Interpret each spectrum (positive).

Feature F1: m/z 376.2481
60.0450   26 C2H6NO+; 71.0498   23 C4H7O+; 73.0654   16 C4H9O+; 74.0970   67 C4H12N+; 81.0704   24 C6H9+; 93.0703   27 C7H9+; 95.0859   21 C7H11+; 105.0703   16 C8H9+; 107.0858   27 C8H11+; 109.1015   17 C8H13+; 119.0857   24 C9H11+; 120.0576   18 C8H8O+•; 121.1013   32; 123.1168   12 C9H15+; 131.0856   18; 132.1019   65 C6H14NO2+; 133.1010   18; 145.1012   28; 147.1166   15; 149.0961   34 C10H13O+; 159.1168   22; 167.1063   11 C10H15O2+; 171.1169   10 C13H15+; 173.1324   14 C13H17+; 199.1475   12 C15H19+; 201.1637   100 C15H21+; 202.1671   20; 211.1479   12 C16H19+; 253.1949   17 C19H25+; 260.2008   22 C17H26NO+; 271.1914   23 C15H27O4+; 299.1998   19; 317.2100   13; 334.2375   44 C20H32NO3+ (C2H2O lost); 335.2402   12; 376.2510   81 C22H34NO4+ precursor
-> Composition C22H34NO4+; not identified further. RT = 5.0 min

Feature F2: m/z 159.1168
55.9351   10; 57.0342   2; 67.0548   4 C5H7+ (C7H8 lost); 69.0704   2 C5H9+ (C7H6 lost); 72.9377   3; 81.0704   5 C6H9+ (C6H6 lost); 85.1016   3; 90.9480   2; 91.0547   7 C7H7+ (C5H8 lost); 93.0705   3 C7H9+ (C5H6 lost); 100.0762   2; 105.0339   3; 105.0701   34 C8H9+ (C4H6 lost); 106.0733   3; 113.9639   2; 115.0543   2 C9H7+ (C3H8 lost); 116.0703   2; 117.0701   14 C9H9+ (C3H6 lost); 119.0856   20 C9H11+ (C3H4 lost); 128.9509   6; 129.0699   3 C10H9+ (C2H6 lost); 130.0780   3; 131.0856   29; 132.0890   3; 133.0647   5; 133.1012   12; 135.9452   3; 137.9869   3; 138.9859   2; 143.0490   2; 143.0853   3 C11H11+ (CH4 lost); 144.0933   14 C11H12+•; 146.9615   5; 153.9558   2; 157.1011   4; 159.1167   100
-> Composition C12H15+; not identified further. RT = 4.9 min

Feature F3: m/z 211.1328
55.0549   35 C4H7+; 57.0342   27 C3H5O+; 57.0705   22 C4H9+; 67.0548   27 C5H7+; 69.0704   16 C5H9+; 71.0497   14 C4H7O+; 79.0548   16 C6H7+; 81.0704   32 C6H9+; 83.0497   20 C5H7O+; 83.0860   17 C6H11+; 85.0653   100 C5H9O+; 93.0702   23 C7H9+; 95.0859   41 C7H11+; 97.0651   11 C6H9O+; 99.0444   71 C5H7O2+; 101.0600   34 C5H9O2+; 105.0701   29 C8H9+; 107.0858   18 C8H11+; 109.0650   10 C7H9O+; 109.1014   15 C8H13+; 111.0807   14 C7H11O+; 113.0599   52 C6H9O2+ (C6H10O lost); 119.0856   29 C9H11+ (C3H8O3 lost); 121.1014   21; 123.0805   15 C8H11O+ (C4H8O2 lost); 125.0600   9 C7H9O2+ (C5H10O lost); 130.1590   35; 133.1011   60; 147.1167   25; 151.1117   16 C10H15O+ (C2H4O2 lost); 157.1013   20 C12H13+ (3 H2O lost); 157.1699   13; 165.1274   14 C11H17O+ (CH2O2 lost); 175.1118   24 C12H15O+ (2 H2O lost); 193.1223   22 C12H17O2+ (H2O lost); 211.1325   10 C12H19O3+ precursor
-> Composition C12H19O3+; not identified further. RT = 5.0 min

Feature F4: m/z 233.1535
55.0549   17 C4H7+; 67.0548   15 C5H7+; 81.0704   24 C6H9+; 93.0703   19 C7H9+; 95.0859   22 C7H11+; 105.0701   31 C8H9+; 107.0858   26 C8H11+; 109.0650   12 C7H9O+; 109.1014   14 C8H13+; 119.0856   35 C9H11+; 121.1014   15; 123.0441   100 C7H7O2+; 131.0856   18; 133.1012   23; 135.0805   22 C9H11O+ (C6H10O lost); 145.1011   21; 147.0803   33 C10H11O+ (C5H10O lost); 147.1168   16; 149.0960   12 C10H13O+ (C5H8O lost); 151.0323   68; 159.0805   15 C11H11O+ (C4H10O lost); 159.1168   19; 161.0962   14 C11H13O+ (C4H8O lost); 161.1324   25 C12H17+ (C3H4O2 lost); 171.1168   14 C13H15+ (C2H6O2 lost); 173.1324   19 C13H17+ (C2H4O2 lost); 174.0675   16; 175.1117   16 C12H15O+ (C3H6O lost); 187.1117   24 C13H15O+ (C2H6O lost); 187.1479   12 C14H19+ (CH2O2 lost); 189.1273   61 C13H17O+ (C2H4O lost); 191.1067   15 C12H15O2+ (C3H6 lost); 205.1224   12 C13H17O2+ (C2H4 lost); 215.1429   19 C15H19O+ (H2O lost); 217.1224   13 C14H17O2+ (CH4 lost); 233.1543   32 C15H21O2+ precursor
-> Composition C15H21O2+; not identified further. RT = 4.9 min.
Structure candidates for C15H20O2 [M+H]+, most likely first: C=C1C(=O)OC2CC3(C)CCCC(=C)C3CC12 26% | something else 74%

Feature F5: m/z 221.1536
67.0549   22 C5H7+; 69.0704   38 C5H9+; 71.0498   26 C4H7O+; 81.0704   75 C6H9+; 85.0653   36 C5H9O+; 93.0703   56 C7H9+; 95.0859   100 C7H11+; 99.0808   28 C6H11O+; 105.0702   70 C8H9+; 107.0858   90 C8H11+; 109.0651   23 C7H9O+; 109.1014   57 C8H13+; 119.0857   79 C9H11+; 121.0649   21 C8H9O+; 121.1013   62; 123.1169   31 C9H15+ (C5H6O2 lost); 127.0754   53 C7H11O2+ (C7H10 lost); 131.0855   23; 133.1012   62; 135.1168   49 C10H15+ (C4H6O2 lost); 145.1011   31; 147.1167   89; 149.0961   27 C10H13O+ (C4H8O lost); 159.1168   57; 161.0962   23 C11H13O+ (C3H8O lost); 161.1324   70 C12H17+ (C2H4O2 lost); 163.1119   33 C11H15O+ (C3H6O lost); 163.1479   37; 175.1119   21 C12H15O+ (C2H6O lost); 175.1480   43 C13H19+ (CH2O2 lost); 177.1273   42 C12H17O+ (C2H4O lost); 203.1435   60 C14H19O+ (H2O lost); 203.1790   86; 205.1220   23; 206.0573   25; 221.1538   85 C14H21O2+ precursor
-> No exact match. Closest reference: 5-hydroxyculmorin, CC1(C)C(O)CCC2(C)C3C(O)CC2(C)C(O)C31 ([M+H-2H2O]+ 219.1743), shifted by +1.9793 (+O -CH2). Ion formula C14H21O2+. The link is tentative. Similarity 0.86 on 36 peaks. RT = 4.9 min

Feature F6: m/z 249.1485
69.0706   18 C5H9+; 81.0704   32 C6H9+; 93.0704   26 C7H9+; 95.0496   16 C6H7O+; 95.0860   34 C7H11+; 105.0702   32 C8H9+; 107.0858   37 C8H11+; 109.0651   20 C7H9O+; 109.1014   24; 119.0857   37 C9H11+; 121.0649   19 C8H9O+; 121.1013   32; 123.0806   17 C8H11O+; 131.0856   20; 133.1012   31; 135.0807   22 C9H11O+; 135.1169   15 C10H15+; 145.1013   35; 147.0805   20 C10H11O+; 147.1168   30; 149.0596   17 C9H9O2+; 159.1169   24; 161.0962   17 C11H13O+ (C4H8O2 lost); 161.1325   28 C12H17+ (C3H4O3 lost); 163.1118   19 C11H15O+ (C4H6O2 lost); 173.1324   17 C13H17+ (C2H4O3 lost); 175.1119   21 C12H15O+ (C3H6O2 lost); 175.1480   15 C13H19+ (C2H2O3 lost); 187.1479   20; 189.1275   26 C13H17O+ (C2H4O2 lost); 191.1068   20 C12H15O2+ (C3H6O lost); 191.1428   19; 203.1428   40 C14H19O+ (CH2O2 lost); 231.1379   20; 233.1536   24; 249.1472   100 C15H21O3+ precursor
-> C15H20O3, [M+H]+: Eremofortin B or an isomer (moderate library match). C12OC1C1=CC(=O)C(C(=C)C)CC1(C)C(C)C2O Alternative with the same formula: CC(C)=C1CC2(C)C(=CC1=O)C1OC1C(O)C2C. Class: Organoheterocyclic compounds / Oxepanes. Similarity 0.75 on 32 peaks. RT = 5.0 min

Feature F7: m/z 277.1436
69.0341   32 C4H5O+; 69.0705   18 C5H9+; 81.0704   26 C6H9+; 93.0703   19 C7H9+; 95.0859   31 C7H11+; 105.0702   30 C8H9+; 107.0858   23 C8H11+; 109.0650   13 C7H9O+; 109.1014   31 C8H13+; 119.0856   19 C9H11+; 121.1012   17; 123.0806   20 C8H11O+; 123.1170   13 C9H15+; 131.0854   14; 133.1012   20; 137.0959   14 C9H13O+; 143.0855   15 C11H11+; 145.1012   24; 147.1167   12; 157.1011   17 C12H13+; 159.1168   32; 161.1325   15 C12H17+; 171.1166   21 C13H15+; 173.1322   14 C13H17+; 185.1323   43 C14H17+ (C2H4O4 lost); 187.1482   24 C14H19+ (C2H2O4 lost); 195.1173   12 C15H15+ (CH6O4 lost); 203.1430   19 C14H19O+ (C2H2O3 lost); 213.1273   95 C15H17O+ (CH2O2 + H2O lost); 214.1308   18; 215.1436   12 C15H19O+ (CH2O3 lost); 231.1378   89 C15H19O2+ (CH2O2 lost); 232.1415   19; 233.1536   12 C15H21O2+ (CO2 lost); 261.1852   13; 277.1431   100 C16H21O4+ precursor
-> Composition C16H21O4+; not identified further. RT = 4.9 min

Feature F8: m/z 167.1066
55.0549   4; 57.0343   3; 57.0705   4; 67.0548   7 C5H7+; 69.0705   8 C5H9+ (C5H6O2 lost); 79.0548   9 C6H7+ (C4H8O2 lost); 81.0704   15 C6H9+ (C4H6O2 lost); 83.0496   3; 83.0861   3; 84.9602   11; 85.0653   3; 91.0547   3; 93.0703   20 C7H9+ (C3H6O2 lost); 95.0495   24 C6H7O+ (C4H8O lost); 95.0859   11 C7H11+ (C3H4O2 lost); 97.0652   3; 105.0702   9 C8H9+ (C2H6O2 lost); 107.0858   57 C8H11+ (C2H4O2 lost); 108.0890   5; 109.0649   5 C7H9O+ (C3H6O lost); 109.1014   15 C8H13+ (C2H2O2 lost); 111.0444   3; 111.0805   3; 121.0286   4; 121.1013   100; 122.1046   11; 123.0807   6 C8H11O+ (C2H4O lost); 123.1169   28 C9H15+ (CO2 lost); 124.1202   3; 125.0963   7 C8H13O+ (C2H2O lost); 128.9506   3; 149.0596   4; 149.0961   11 C10H13O+ (H2O lost); 149.1323   5; 151.1115   3; 167.1065   23 C10H15O2+ precursor
-> Composition C10H15O2+; not identified further. RT = 5.0 min

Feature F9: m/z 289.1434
69.0705   7 C5H9+; 81.0704   9 C6H9+; 93.0704   8 C7H9+; 95.0859   9 C7H11+; 97.1015   6 C7H13+; 105.0702   7 C8H9+; 107.0859   7 C8H11+; 109.1014   7 C8H13+; 119.0857   6 C9H11+; 121.0650   8 C8H9O+; 121.1013   8; 123.0807   6 C8H11O+; 123.1169   5 C9H15+; 132.1019   5; 133.0648   6 C9H9O+; 133.1011   7; 135.0805   5 C9H11O+; 145.0647   5 C10H9O+; 145.1010   6; 147.0804   18 C10H11O+; 149.0961   6 C10H13O+; 159.1168   8; 161.0596   100 C10H9O2+; 161.0949   8; 162.0632   11; 173.0597   16 C11H9O2+; 173.0961   9 C12H13O+; 185.1325   5 C14H17+; 187.0753   27 C12H11O2+; 201.1273   20 C14H17O+ (C3H4O3 lost); 211.1115   8 C15H15O+ (C2H6O3 lost); 229.1221   16 C15H17O2+ (C2H4O2 lost); 243.1382   16 C16H19O2+ (CH2O2 lost); 243.1743   16; 275.1274   8 C16H19O4+ (CH2 lost); 289.1432   78 C17H21O4+ precursor
-> Composition C17H21O4+; not identified further. Class: Prenol lipids. RT = 5.0 min

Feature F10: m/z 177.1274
55.0549   9 C4H7+; 67.0548   16 C5H7+; 69.0705   21 C5H9+; 71.0497   11 C4H7O+; 79.0548   14 C6H7+ (C6H10O lost); 81.0704   27 C6H9+ (C6H8O lost); 85.0653   8 C5H9O+ (C7H8 lost); 91.0546   31 C7H7+ (C5H10O lost); 93.0703   52 C7H9+ (C5H8O lost); 95.0495   18 C6H7O+ (C6H10 lost); 95.0859   100 C7H11+ (C5H6O lost); 96.0892   9; 105.0702   43 C8H9+ (C4H8O lost); 107.0858   51 C8H11+ (C4H6O lost); 109.0650   25 C7H9O+ (C5H8 lost); 109.1013   10 C8H13+ (C4H4O lost); 117.0700   11 C9H9+ (C3H8O lost); 119.0857   59 C9H11+ (C3H6O lost); 121.0649   25 C8H9O+ (C4H8 lost); 121.1013   23; 123.0441   10; 131.0856   36; 133.1012   65; 135.0804   11 C9H11O+ (C3H6 lost); 135.1168   24 C10H15+ (C2H2O lost); 137.0598   10; 144.0933   10 C11H12+•; 145.0480   10; 149.1323   8 C11H17+ (CO lost); 151.1118   8 C10H15O+ (C2H2 lost); 159.0810   9; 159.1167   99; 160.1203   16; 161.0960   29 C11H13O+ (CH4 lost); 161.1326   8; 177.1273   59 C12H17O+ precursor
-> Composition C12H17O+; not identified further. RT = 4.9 min

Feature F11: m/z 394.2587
57.0706   10 C4H9+; 59.0499   3; 60.0451   5 C2H6NO+; 74.0970   100 C4H12N+; 75.1004   4; 81.0705   5 C6H9+; 93.0703   5 C7H9+; 95.0495   3; 95.0860   5 C7H11+; 101.0601   5 C5H9O2+; 107.0859   8 C8H11+; 109.1016   5 C8H13+; 119.0858   4 C9H11+; 121.1013   7; 123.1173   3; 133.1010   5; 135.1167   3; 145.1007   4; 147.1170   6; 149.0961   12 C10H13O+; 159.1168   6; 171.1162   4; 173.1328   5 C13H17+; 181.1221   5 C11H17O2+; 197.1324   5 C15H17+; 201.1639   5 C15H21+; 243.2106   5 C18H27+; 253.1949   12 C19H25+; 261.1481   5 C16H21O3+; 271.2051   9 C19H27O+; 275.1285   5; 289.2163   7 C19H29O2+; 299.2000   5; 317.2100   5; 337.1986   3; 394.2629   26 C22H36NO5+ precursor
-> Composition C22H36NO5+; not identified further. Class: Prenol lipids. RT = 5.0 min

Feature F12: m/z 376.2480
60.0451   16 C2H6NO+; 74.0970   100 C4H12N+; 81.0704   26 C6H9+; 93.0704   24 C7H9+; 95.0859   32 C7H11+; 105.0702   18 C8H9+; 107.0859   36 C8H11+; 109.1015   33 C8H13+; 119.0858   32 C9H11+; 121.1014   68; 123.1170   20 C9H15+; 125.0962   17 C8H13O+; 131.0855   25; 133.1012   35; 139.1118   17 C9H15O+; 145.1012   34; 147.1169   32; 149.0963   28 C10H13O+; 153.0713   26; 157.1014   17 C12H13+; 159.1168   31; 163.1117   21 C11H15O+; 167.1063   17 C10H15O2+; 171.1168   17 C13H15+; 173.1324   28 C13H17+; 197.1324   25 C15H17+; 201.1637   72 C15H21+; 211.1480   26 C16H19+; 253.1950   60 C19H25+; 271.2050   38; 299.1994   49; 312.2334   19 C21H30NO+ (CH2O2 + H2O lost); 313.1955   18; 316.2263   28; 359.1998   19; 376.2443   42 C22H34NO4+ precursor
-> Composition C22H34NO4+; not identified further. RT = 4.9 min

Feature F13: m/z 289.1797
55.0550   7 C4H7+; 57.0342   7 C3H5O+; 81.0704   14 C6H9+; 93.0703   10 C7H9+; 95.0859   14 C7H11+; 97.1016   21 C7H13+; 105.0701   11 C8H9+; 107.0858   11 C8H11+; 109.1014   8 C8H13+; 119.0856   9 C9H11+; 121.0649   22 C8H9O+; 121.1013   9; 131.0856   6; 133.0649   8 C9H9O+; 133.1012   11; 135.0804   10 C9H11O+; 145.1012   8; 147.0804   55 C10H11O+; 147.1166   8; 157.1011   7 C12H13+; 159.1168   22; 161.0960   26 C11H13O+; 161.1323   13 C12H17+; 169.1011   6 C13H13+; 171.1169   7 C13H15+; 173.0961   22 C12H13O+; 183.1168   6 C14H15+; 185.1324   7 C14H17+; 187.1117   7 C13H15O+; 201.1275   7 C14H17O+ (C4H8O2 lost); 215.1792   7 C16H23+ (C2H2O3 lost); 225.1636   14 C17H21+ (CH2O2 + H2O lost); 243.1741   67 C17H23O+ (CH2O2 lost); 244.1776   13; 245.1533   9 C16H21O2+ (C2H4O lost); 289.1791   100 C18H25O3+ precursor
-> Composition C18H25O3+; not identified further. RT = 5.0 min

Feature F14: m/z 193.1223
55.0549   13 C4H7+; 57.0705   10 C4H9+; 67.0548   12 C5H7+; 69.0704   11 C5H9+; 71.0497   16 C4H7O+; 79.0548   11 C6H7+; 81.0704   28 C6H9+; 85.0653   15 C5H9O+; 91.0546   17 C7H7+; 93.0703   44 C7H9+; 95.0495   17 C6H7O+ (C6H10O lost); 95.0859   48 C7H11+ (C5H6O2 lost); 99.0444   26 C5H7O2+ (C7H10 lost); 105.0701   43 C8H9+ (C4H8O2 lost); 107.0858   37 C8H11+ (C4H6O2 lost); 109.0651   19 C7H9O+ (C5H8O lost); 109.1014   16 C8H13+ (C4H4O2 lost); 119.0856   58 C9H11+ (C3H6O2 lost); 121.1012   23; 123.0805   13 C8H11O+ (C4H6O lost); 131.0855   10; 133.1011   100; 134.1046   12; 135.0802   13 C9H11O+ (C3H6O lost); 135.1168   37 C10H15+ (C2H2O2 lost); 137.0960   72 C9H13O+ (C3H4O lost); 147.1167   60; 149.0961   11 C10H13O+ (C2H4O lost); 151.1117   20 C10H15O+ (C2H2O lost); 159.1168   17; 165.1273   25 C11H17O+ (CO lost); 175.0753   32; 175.1117   24 C12H15O+ (H2O lost); 175.1481   11; 177.1273   17; 193.1222   40 C12H17O2+ precursor
-> Composition C12H17O2+; not identified further. RT = 5.0 min

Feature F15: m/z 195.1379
55.0549   6 C4H7+; 67.0548   10 C5H7+; 69.0705   8 C5H9+; 71.0497   16 C4H7O+; 79.0548   9 C6H7+; 81.0704   16 C6H9+; 83.0497   7 C5H7O+; 85.0653   8 C5H9O+; 91.0546   11 C7H7+; 93.0703   49 C7H9+; 95.0496   9 C6H7O+; 95.0859   62 C7H11+; 97.0652   11 C6H9O+ (C6H10O lost); 105.0701   12 C8H9+ (C4H10O2 lost); 107.0857   19 C8H11+ (C4H8O2 lost); 109.0651   10 C7H9O+ (C5H10O lost); 109.1014   15 C8H13+ (C4H6O2 lost); 111.0807   8 C7H11O+ (C5H8O lost); 119.0856   60 C9H11+ (C3H8O2 lost); 120.0889   6; 121.1012   10; 123.0806   7 C8H11O+ (C4H8O lost); 131.0855   7; 133.1011   9; 135.0805   6 C9H11O+ (C3H8O lost); 135.1168   25 C10H15+ (C2H4O2 lost); 137.0960   100 C9H13O+ (C3H6O lost); 138.0995   10; 141.0697   27; 149.1326   8 C11H17+ (CH2O2 lost); 153.1273   10 C10H17O+ (C2H2O lost); 159.1167   26; 165.0910   20 C10H13O2+ (C2H6 lost); 177.1273   20 C12H17O+ (H2O lost); 181.0491   7; 195.1377   19 C12H19O2+ precursor
-> Composition C12H19O2+; not identified further. RT = 4.9 min

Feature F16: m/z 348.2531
59.0498   7 C3H7O+; 60.0451   9; 74.0970   18; 81.0704   11 C6H9+; 93.0703   8 C7H9+; 95.0859   13 C7H11+; 105.0702   10 C8H9+; 107.0858   15 C8H11+; 109.0650   8 C7H9O+; 109.1015   16 C8H13+; 119.0857   10 C9H11+; 121.1013   13; 123.1170   7 C9H15+; 131.0856   9; 133.1012   10; 135.1169   7 C10H15+; 137.0962   7 C9H13O+; 145.1012   10; 147.0805   11 C10H11O+; 147.1168   22; 149.0961   28 C10H13O+; 159.1169   10; 161.1326   11 C12H17+; 171.1168   10 C13H15+; 173.1326   7 C13H17+; 175.1117   7 C12H15O+; 189.1273   12 C13H17O+; 197.1327   7; 243.2106   9 C18H27+; 253.1948   20 C19H25+ (C2H9NO3 lost); 271.2052   20 C19H27O+ (C2H7NO2 lost); 274.2162   7 C18H28NO+ (C3H6O2 lost); 285.1843   10; 292.2267   14 C18H30NO2+ (C3H4O lost); 331.1906   7; 348.2532   100 C21H34NO3+ precursor
-> Composition C21H34NO3+; not identified further. RT = 5.0 min

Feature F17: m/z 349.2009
71.0497   30 C4H7O+; 74.0970   89; 81.0704   30 C6H9+; 93.0704   25 C7H9+; 95.0860   31 C7H11+; 101.0601   35 C5H9O2+; 105.0701   21 C8H9+; 107.0858   43 C8H11+; 109.1015   40 C8H13+; 119.0855   28 C9H11+; 121.0648   20 C8H9O+; 121.1013   35; 131.0855   19; 133.1012   35; 135.0804   26 C9H11O+; 145.1012   27; 147.0803   20 C10H11O+; 147.1168   24; 149.0960   28 C10H13O+; 159.1167   29; 161.0960   19 C11H13O+; 163.0753   24 C10H11O2+; 179.1065   22 C11H15O2+; 197.1325   19 C15H17+; 215.1431   47 C15H19O+; 243.1737   39 C17H23O+; 253.1589   53 C18H21O+ (C2H8O4 lost); 267.1739   24 C19H23O+ (CH6O4 lost); 271.1690   100 C18H23O2+ (C2H6O3 lost); 285.1843   58; 289.1792   34; 299.1640   38 C19H23O3+ (CH6O2 lost); 303.1946   37; 317.1744   47 C19H25O4+ (CH4O lost); 331.1902   60 C20H27O4+ (H2O lost); 349.1996   41 C20H29O5+ precursor
-> Ion C20H29O5+, likely [M+H]+ of C20H28O5; structure open. RT = 4.9 min.
Structure candidates for C20H28O5 [M+H]+, most likely first: COC(=O)C1(C)CCCC2(C)C1CCC13CC(CCC12)C(=O)OC3=O 7% | COC(=O)C1(C)CCCC2(C)C(=O)CCC3C(=O)C=C(CCC21)C3O 3% | something else 90%

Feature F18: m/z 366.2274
57.0706   7 C4H9+; 59.0498   5 C3H7O+; 74.0970   69; 81.0703   7 C6H9+; 93.0704   5 C7H9+; 95.0858   7 C7H11+; 101.0600   19 C5H9O2+; 105.0701   5 C8H9+; 107.0858   10 C8H11+; 109.0651   5 C7H9O+; 109.1014   9 C8H13+; 119.0855   5 C9H11+; 121.0651   5 C8H9O+; 121.1013   8; 133.1010   5; 135.0806   5 C9H11O+; 145.1016   5; 147.0804   12 C10H11O+; 147.1167   5; 149.0963   5 C10H13O+; 151.0754   7 C9H11O2+; 159.1166   7; 161.0957   7 C11H13O+; 163.0752   8 C10H11O2+; 167.1064   5 C10H15O2+; 173.1319   5 C13H17+; 225.1637   9 C17H21+; 243.1741   18 C17H23O+; 267.1739   8 C19H23O+ (CH9NO4 lost); 285.1842   18; 287.1998   6; 289.1795   100 C18H25O3+ (C2H7NO2 lost); 290.1827   22; 303.1946   7; 319.1903   7 C19H27O4+ (CH5NO lost); 331.1901   8 C20H27O4+ (H2O + NH3 lost)
-> Composition C20H32NO5+; not identified further. RT = 5.0 min

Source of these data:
Source given for the study: environmental samples
Mass spectrometer: Q Exactive HF
Study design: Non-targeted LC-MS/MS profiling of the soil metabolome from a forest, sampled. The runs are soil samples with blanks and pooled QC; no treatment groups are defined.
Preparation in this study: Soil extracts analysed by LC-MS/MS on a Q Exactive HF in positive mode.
This injection: setting: forest; material: forest soil; method: positive mode LC-MS/MS, Q Exactive HF
Dataset: Tuebingen Forest Soil Meta-Metabolome
Repository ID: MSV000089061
